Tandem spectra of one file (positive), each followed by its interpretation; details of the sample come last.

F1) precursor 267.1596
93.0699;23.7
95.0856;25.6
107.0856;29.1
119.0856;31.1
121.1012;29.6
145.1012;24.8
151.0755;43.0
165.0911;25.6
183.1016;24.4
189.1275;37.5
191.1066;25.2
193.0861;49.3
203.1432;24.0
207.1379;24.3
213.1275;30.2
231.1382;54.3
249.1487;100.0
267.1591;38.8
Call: Composition C15H23O4+; not identified further. Likely class: Prenol lipids. Estimated probability 1.00. Retention time: 6.7 min.

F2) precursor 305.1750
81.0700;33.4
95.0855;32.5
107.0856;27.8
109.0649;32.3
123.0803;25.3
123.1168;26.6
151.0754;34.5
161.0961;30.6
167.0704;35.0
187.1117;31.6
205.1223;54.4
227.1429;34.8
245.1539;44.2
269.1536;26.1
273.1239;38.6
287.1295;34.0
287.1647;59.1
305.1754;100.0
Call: Composition C18H25O4+; not identified further. Estimated probability 1.00. Retention time: 6.7 min.

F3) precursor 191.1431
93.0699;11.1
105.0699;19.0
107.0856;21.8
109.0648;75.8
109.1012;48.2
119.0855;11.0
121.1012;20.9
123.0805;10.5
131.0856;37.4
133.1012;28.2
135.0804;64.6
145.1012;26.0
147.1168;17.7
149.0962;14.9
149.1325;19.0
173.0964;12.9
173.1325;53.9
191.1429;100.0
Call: Assigned ions: 135.0804 C9H11O+, 109.0648 C7H9O+. Composition C13H19O+; not identified further. Estimated probability 1.00. Retention time: 6.7 min.

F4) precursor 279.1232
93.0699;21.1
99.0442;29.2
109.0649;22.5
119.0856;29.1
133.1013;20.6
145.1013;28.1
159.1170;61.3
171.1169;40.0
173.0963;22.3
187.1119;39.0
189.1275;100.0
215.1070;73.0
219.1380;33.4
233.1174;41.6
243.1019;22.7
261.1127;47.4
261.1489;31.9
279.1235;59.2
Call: Ion C15H19O5+, likely [M+H]+ of C15H18O5; structure open. Estimated probability 0.88. Retention time: 6.7 min.

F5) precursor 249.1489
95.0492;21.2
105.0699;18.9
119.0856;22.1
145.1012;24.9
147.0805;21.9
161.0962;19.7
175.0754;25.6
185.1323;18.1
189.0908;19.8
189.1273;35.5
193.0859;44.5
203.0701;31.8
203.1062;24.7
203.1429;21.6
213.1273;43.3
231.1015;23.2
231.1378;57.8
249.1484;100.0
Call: Fragments: 231.1378 C15H19O2+, 193.0859 C11H13O3+. Composition C15H21O3+; not identified further. Estimated probability 1.00. Possibly an in-source product of F1. Retention time: 6.7 min.

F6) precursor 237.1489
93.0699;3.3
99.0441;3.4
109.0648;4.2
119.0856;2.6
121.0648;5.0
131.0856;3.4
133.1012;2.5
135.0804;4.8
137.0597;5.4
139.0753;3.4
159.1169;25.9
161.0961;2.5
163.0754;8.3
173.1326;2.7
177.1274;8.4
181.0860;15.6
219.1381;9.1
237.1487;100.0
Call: Ion C14H21O3+, likely [M+H]+ of C14H20O3; structure open. Estimated probability 0.90. Retention time: 6.6 min.

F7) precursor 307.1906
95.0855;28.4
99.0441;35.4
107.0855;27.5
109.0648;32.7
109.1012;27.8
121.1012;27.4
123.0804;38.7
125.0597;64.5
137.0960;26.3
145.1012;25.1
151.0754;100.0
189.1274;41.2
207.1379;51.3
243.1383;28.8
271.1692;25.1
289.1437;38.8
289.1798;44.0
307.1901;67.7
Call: Composition C18H27O4+; not identified further. Estimated probability 1.00. Retention time: 6.7 min.

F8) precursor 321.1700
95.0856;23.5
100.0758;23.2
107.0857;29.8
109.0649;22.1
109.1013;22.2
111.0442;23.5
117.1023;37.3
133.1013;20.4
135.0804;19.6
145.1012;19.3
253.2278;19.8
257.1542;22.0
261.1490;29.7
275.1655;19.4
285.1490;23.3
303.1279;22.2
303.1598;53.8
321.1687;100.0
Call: Fragments: 303.1598 C18H23O4+, 285.1490 C18H21O3+, 261.1490 C16H21O3+, 111.0442 C6H7O2+, 107.0857 C8H11+, 95.0856 C7H11+. Composition C18H25O5+; not identified further. Estimated probability 0.99. Retention time: 6.6 min.

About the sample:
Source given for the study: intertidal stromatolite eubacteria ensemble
Acquired on: Q Exactive
Preparation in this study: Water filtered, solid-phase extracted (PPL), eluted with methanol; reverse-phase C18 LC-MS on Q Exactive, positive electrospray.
Setting: stromatolite barrage pool
Material: pool water (dissolved organic matter)
Method: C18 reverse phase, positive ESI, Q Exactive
Site: S8
Extract: methanol (100%)
Study: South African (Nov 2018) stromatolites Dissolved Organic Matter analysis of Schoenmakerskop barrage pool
